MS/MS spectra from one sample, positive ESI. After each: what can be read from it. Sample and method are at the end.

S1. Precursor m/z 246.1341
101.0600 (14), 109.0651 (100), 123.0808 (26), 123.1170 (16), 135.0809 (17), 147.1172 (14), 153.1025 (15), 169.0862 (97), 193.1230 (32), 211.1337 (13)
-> Peaks explained: 169.0862 C9H13O3+, 135.0809 C9H11O+, 123.1170 C9H15+, 123.0808 C8H11O+, 109.0651 C7H9O+, 101.0600 C5H9O2+. C11H20NO5+; most likely C11H16O5 as [M+NH4]+. No structure assigned. Retention 2.9 min.

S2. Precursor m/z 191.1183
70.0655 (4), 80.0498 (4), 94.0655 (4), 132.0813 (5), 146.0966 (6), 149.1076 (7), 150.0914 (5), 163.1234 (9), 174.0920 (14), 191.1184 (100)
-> Ion formula probably C11H15N2O+. Retention 2.9 min.

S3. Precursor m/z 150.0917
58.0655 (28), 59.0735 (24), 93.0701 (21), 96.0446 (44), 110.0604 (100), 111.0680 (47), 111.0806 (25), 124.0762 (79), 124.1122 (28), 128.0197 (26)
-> Peaks explained: 124.0762 C7H10NO+, 111.0806 C7H11O+, 110.0604 C6H8NO+, 96.0446 C5H6NO+, 93.0701 C7H9+, 58.0655 C3H8N+. The ion is C9H12NO+. Retention 2.9 min.

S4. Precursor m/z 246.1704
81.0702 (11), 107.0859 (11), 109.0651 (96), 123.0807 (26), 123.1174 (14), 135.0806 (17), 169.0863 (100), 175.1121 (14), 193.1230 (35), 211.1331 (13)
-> Assigned ions: 193.1230 C12H17O2+, 175.1121 C12H15O+, 169.0863 C9H13O3+, 135.0806 C9H11O+, 123.0807 C8H11O+, 109.0651 C7H9O+. The ion is C12H24NO4+. Retention 2.9 min.

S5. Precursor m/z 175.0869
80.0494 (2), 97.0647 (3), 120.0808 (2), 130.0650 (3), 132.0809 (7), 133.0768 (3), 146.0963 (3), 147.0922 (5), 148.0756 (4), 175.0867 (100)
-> Main product ions: 148.0756 C9H10NO+, 147.0922 C9H11N2+, 132.0809 C9H10N+, 130.0650 C9H8N+. The ion is C10H11N2O+. Retention 2.9 min.

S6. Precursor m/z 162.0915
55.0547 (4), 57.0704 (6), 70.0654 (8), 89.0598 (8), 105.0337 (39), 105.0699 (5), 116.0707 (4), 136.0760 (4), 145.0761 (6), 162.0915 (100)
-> Main product ions: 105.0699 C8H9+, 105.0337 C7H5O+, 70.0654 C4H8N+, 57.0704 C4H9+. The ion is C10H12NO+. Retention 3.0 min.

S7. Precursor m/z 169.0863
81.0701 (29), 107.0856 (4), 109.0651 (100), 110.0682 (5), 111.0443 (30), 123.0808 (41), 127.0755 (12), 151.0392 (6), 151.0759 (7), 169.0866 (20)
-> Assigned ions: 123.0808 C8H11O+, 111.0443 C6H7O2+, 109.0651 C7H9O+, 81.0701 C6H9+. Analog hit: 4-hydroxy-3-methylbenzoic acid | Cc1cc(C(=O)O)ccc1O | [M+H]+ | delta +16.0313 | +CH4. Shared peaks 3, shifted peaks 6. Likely C9H12O3, observed as [M+H]+. The formula is firmer than the structure. May be an in-source fragment of S1. Retention 3.0 min.

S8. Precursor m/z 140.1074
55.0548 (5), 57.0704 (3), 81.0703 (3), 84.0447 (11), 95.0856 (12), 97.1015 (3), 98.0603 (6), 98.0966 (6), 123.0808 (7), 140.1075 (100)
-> Peaks explained: 123.0808 C8H11O+, 98.0603 C5H8NO+, 95.0856 C7H11+, 84.0447 C4H6NO+. The ion is C8H14NO+. Retention 3.0 min.

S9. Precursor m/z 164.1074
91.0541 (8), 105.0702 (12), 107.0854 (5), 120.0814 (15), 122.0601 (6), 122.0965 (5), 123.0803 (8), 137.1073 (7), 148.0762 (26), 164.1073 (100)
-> Peaks explained: 148.0762 C9H10NO+, 120.0814 C8H10N+. The ion is C10H14NO+. Retention 3.0 min.

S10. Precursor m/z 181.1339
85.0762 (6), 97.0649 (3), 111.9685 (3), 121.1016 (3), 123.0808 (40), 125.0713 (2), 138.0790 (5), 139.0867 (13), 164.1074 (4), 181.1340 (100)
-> Fragments: 139.0867 C7H11N2O+, 123.0808 C8H11O+. The ion is C10H17N2O+. Retention 3.0 min.

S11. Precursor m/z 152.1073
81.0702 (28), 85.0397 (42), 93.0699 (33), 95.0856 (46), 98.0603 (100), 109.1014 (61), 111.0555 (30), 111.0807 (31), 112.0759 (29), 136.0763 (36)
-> Fragment formulas: 109.1014 C8H13+, 98.0603 C5H8NO+. The ion is C9H14NO+. Retention 3.0 min.

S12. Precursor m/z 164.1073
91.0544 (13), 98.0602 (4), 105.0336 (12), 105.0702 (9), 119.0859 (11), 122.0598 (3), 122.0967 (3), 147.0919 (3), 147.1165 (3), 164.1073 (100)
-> Main product ions: 119.0859 C9H11+, 105.0702 C8H9+, 105.0336 C7H5O+, 91.0544 C7H7+. C10H14NO+; most likely C10H13NO as [M+H]+. No structure assigned. Retention 3.0 min.
Possible structures for C10H13NO [M+H]+ (probability): Formetorex, CC(Cc1ccccc1)NC=O 0.10; none of these 0.90

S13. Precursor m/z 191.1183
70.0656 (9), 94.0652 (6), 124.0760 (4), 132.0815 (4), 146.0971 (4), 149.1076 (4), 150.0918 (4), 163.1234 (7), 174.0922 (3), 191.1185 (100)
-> Peaks explained: 163.1234 C10H15N2+, 70.0656 C4H8N+. The ion is C11H15N2O+. Retention 3.0 min.

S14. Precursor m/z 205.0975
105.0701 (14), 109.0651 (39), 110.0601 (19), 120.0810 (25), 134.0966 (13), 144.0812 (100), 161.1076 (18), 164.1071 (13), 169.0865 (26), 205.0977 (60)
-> Main product ions: 144.0812 C10H10N+, 109.0651 C7H9O+. C11H13N2O2+; most likely C11H12N2O2 as [M+H]+. No structure assigned. Class: Indoles and derivatives. Retention 3.0 min.

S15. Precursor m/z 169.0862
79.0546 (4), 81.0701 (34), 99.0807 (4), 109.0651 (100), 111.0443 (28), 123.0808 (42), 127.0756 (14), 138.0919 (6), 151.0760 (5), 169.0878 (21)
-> Assigned ions: 123.0808 C8H11O+, 109.0651 C7H9O+. The ion is C9H13O3+. Retention 3.1 min.

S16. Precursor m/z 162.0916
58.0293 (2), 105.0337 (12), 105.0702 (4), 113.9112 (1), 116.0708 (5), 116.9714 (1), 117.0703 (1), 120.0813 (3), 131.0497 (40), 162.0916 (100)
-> Fragment formulas: 131.0497 C9H7O+, 120.0813 C8H10N+, 105.0702 C8H9+, 105.0337 C7H5O+. The ion is C10H12NO+. Retention 3.1 min.

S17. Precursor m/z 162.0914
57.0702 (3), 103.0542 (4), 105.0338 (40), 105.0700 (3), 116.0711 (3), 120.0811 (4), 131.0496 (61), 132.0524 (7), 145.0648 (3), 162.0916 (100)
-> Main product ions: 145.0648 C10H9O+, 131.0496 C9H7O+, 120.0811 C8H10N+, 105.0700 C8H9+, 105.0338 C7H5O+, 103.0542 C8H7+. The ion is C10H12NO+. Retention 3.1 min.

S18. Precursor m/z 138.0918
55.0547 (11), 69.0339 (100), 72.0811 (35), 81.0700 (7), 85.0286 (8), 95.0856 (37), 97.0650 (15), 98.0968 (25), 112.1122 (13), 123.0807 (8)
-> The ion is C8H12NO+. Retention 3.1 min.

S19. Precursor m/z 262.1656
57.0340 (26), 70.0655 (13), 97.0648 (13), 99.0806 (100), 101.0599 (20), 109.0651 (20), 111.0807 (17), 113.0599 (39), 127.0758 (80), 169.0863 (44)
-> Fragments: 169.0863 C9H13O3+, 127.0758 C7H11O2+, 99.0806 C6H11O+. C12H24NO5+; most likely C12H20O5 as [M+NH4]+. No structure assigned. Retention 3.1 min.

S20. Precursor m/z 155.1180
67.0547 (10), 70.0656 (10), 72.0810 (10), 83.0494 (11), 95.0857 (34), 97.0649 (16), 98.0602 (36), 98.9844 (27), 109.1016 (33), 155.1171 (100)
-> Fragments: 98.0602 C5H8NO+, 97.0649 C6H9O+, 95.0857 C7H11+, 83.0494 C5H7O+, 72.0810 C4H10N+, 67.0547 C5H7+. The ion is C8H15N2O+. Retention 3.1 min.

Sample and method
Organism or sample type: Homo sapiens
Mass spectrometer: Q Exactive
This injection: material: tooth crown (enamel and dentin); method: C18 LC-MS/MS positive mode DDA, Q Exactive; treatment: hydrogen peroxide bleaching
Project: phase 3 300 human teeth samples
